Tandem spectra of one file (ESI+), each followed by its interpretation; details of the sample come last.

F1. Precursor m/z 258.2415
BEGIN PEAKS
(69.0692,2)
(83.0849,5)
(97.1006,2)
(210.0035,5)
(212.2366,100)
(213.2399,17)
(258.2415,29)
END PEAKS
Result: Ion C15H32NO2+, likely [M+H]+ of C15H31NO2; structure open. (p = 1.00). RT 10.0 min.
Structure candidates for C15H31NO2 [M+H]+, most likely first: 2-aminopentadecanoic acid, CCCCCCCCCCCCCC(N)C(=O)O 0.26; not listed 0.74
Assigned peaks: m/z 83.0849 C6H11+ loss of C9H21NO2; m/z 212.2366 C14H30N+ loss of CH2O2; m/z 258.2415 precursor

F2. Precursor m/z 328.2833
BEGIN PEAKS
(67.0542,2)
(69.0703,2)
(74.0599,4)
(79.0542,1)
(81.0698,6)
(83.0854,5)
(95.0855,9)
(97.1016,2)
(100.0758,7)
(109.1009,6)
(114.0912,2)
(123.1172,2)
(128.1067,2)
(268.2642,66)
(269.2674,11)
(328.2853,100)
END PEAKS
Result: Ion formula C19H38NO3+; adduct and structure open. (p = 1.00). RT 10.3 min.
Assigned peaks: m/z 74.0599 C3H8NO+; m/z 81.0698 C6H9+; m/z 83.0854 C6H11+; m/z 95.0855 C7H11+; m/z 100.0758 C5H10NO+; m/z 109.1009 C8H13+; m/z 268.2642 C17H34NO+ loss of C2H4O2; m/z 328.2853 precursor

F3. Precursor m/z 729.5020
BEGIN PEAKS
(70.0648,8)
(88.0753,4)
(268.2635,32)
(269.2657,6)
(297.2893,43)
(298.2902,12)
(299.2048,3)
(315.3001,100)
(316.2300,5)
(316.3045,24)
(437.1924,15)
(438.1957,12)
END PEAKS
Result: Unassigned. RT 10.1 min.

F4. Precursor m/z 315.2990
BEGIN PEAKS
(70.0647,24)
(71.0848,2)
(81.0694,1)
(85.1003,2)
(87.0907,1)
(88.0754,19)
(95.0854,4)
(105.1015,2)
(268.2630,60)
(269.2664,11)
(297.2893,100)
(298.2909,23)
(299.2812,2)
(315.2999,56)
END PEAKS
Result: Ion formula C18H39N2O2+; adduct and structure open. (p = 0.98). RT 10.0 min.
Assigned peaks: m/z 70.0647 C4H8N+; m/z 88.0754 C4H10NO+; m/z 268.2630 C17H34NO+ loss of CH5NO; m/z 297.2893 C18H37N2O+ loss of H2O; m/z 315.2999 precursor

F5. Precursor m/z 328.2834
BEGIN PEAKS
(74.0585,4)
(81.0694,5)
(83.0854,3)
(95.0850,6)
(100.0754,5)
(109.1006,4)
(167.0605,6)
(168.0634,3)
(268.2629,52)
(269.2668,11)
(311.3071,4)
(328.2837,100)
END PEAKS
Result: Ion formula C19H38NO3+; adduct and structure open. (p = 1.00). RT 10.4 min.
Assigned peaks: m/z 81.0694 C6H9+; m/z 83.0854 C6H11+; m/z 95.0850 C7H11+; m/z 100.0754 C5H10NO+; m/z 109.1006 C8H13+; m/z 268.2629 C17H34NO+ loss of C2H4O2; m/z 328.2837 precursor

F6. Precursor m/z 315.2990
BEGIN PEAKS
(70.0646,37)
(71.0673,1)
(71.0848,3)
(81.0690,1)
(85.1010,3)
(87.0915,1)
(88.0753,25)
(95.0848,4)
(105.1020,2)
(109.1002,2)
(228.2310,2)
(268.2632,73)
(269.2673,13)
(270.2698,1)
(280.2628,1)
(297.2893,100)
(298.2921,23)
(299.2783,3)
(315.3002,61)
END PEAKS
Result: Ion formula C18H39N2O2+; adduct and structure open. (p = 0.98). RT 10.1 min.
Assigned peaks: m/z 70.0646 C4H8N+; m/z 88.0753 C4H10NO+; m/z 95.0848 C7H11+; m/z 268.2632 C17H34NO+ loss of CH5NO; m/z 297.2893 C18H37N2O+ loss of H2O; m/z 315.3002 precursor

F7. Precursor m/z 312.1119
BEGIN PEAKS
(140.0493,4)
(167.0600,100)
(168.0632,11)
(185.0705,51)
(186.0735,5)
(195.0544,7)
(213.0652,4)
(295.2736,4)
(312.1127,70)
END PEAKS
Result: Ion C20H14N3O+, likely [M+H]+ of C20H13N3O; structure open. (p = 0.99). RT 10.0 min.
Structure candidates for C20H13N3O [M+H]+, most likely first: (1H-Indol-3-yl)(9H-pyrido[3,4-b]indol-1-yl)methanone, O=C(c1c[nH]c2ccccc12)c1nccc2c1[nH]c1ccccc12 0.50; Marinoquinoline F, O=C(c1c[nH]c2ccccc12)c1nc2ccccc2c2cc[nH]c12 0.12; not listed 0.38
Assigned peaks: m/z 167.0600 C11H7N2+ loss of C9H7NO; m/z 185.0705 C11H9N2O+ loss of C9H5N; m/z 195.0544 C12H7N2O+ loss of C8H7N; m/z 312.1127 precursor

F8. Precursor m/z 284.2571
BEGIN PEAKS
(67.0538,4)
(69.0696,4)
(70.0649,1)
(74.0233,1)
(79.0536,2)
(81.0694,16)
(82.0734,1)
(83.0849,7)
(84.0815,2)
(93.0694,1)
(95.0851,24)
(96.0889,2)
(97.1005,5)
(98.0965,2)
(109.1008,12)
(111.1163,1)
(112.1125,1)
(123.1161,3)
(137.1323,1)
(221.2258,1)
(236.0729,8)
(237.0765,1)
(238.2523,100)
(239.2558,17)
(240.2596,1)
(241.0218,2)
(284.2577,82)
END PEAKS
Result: Ion C17H34NO2+, likely [M+H]+ of C17H33NO2; structure open. (p = 0.95). RT 10.4 min.
Structure candidates for C17H33NO2 [M+H]+, most likely first: CCCCCCCCCCCC1CCCC(C(=O)O)N1 (in silico) 0.09; CCCCCCC=CCCCCCCCC(N)C(=O)O (in silico) 0.08; 5-dodecylpyrrolidine-2-carboxylic acid, CCCCCCCCCCCCC1CCC(C(=O)O)N1 0.08; not listed 0.75
Assigned peaks: m/z 69.0696 C5H9+; m/z 81.0694 C6H9+; m/z 83.0849 C6H11+; m/z 95.0851 C7H11+ loss of C10H23NO2; m/z 97.1005 C7H13+ loss of C10H21NO2; m/z 109.1008 C8H13+ loss of C9H21NO2; m/z 238.2523 C16H32N+ loss of CH2O2; m/z 284.2577 precursor

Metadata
Sample origin: Burkholderia
Acquired on: impact
Preparation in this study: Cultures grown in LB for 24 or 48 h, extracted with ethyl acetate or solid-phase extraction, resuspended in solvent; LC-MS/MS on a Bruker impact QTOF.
Medium: LB
Data set: Burkholderia trimethoprim LB
Repository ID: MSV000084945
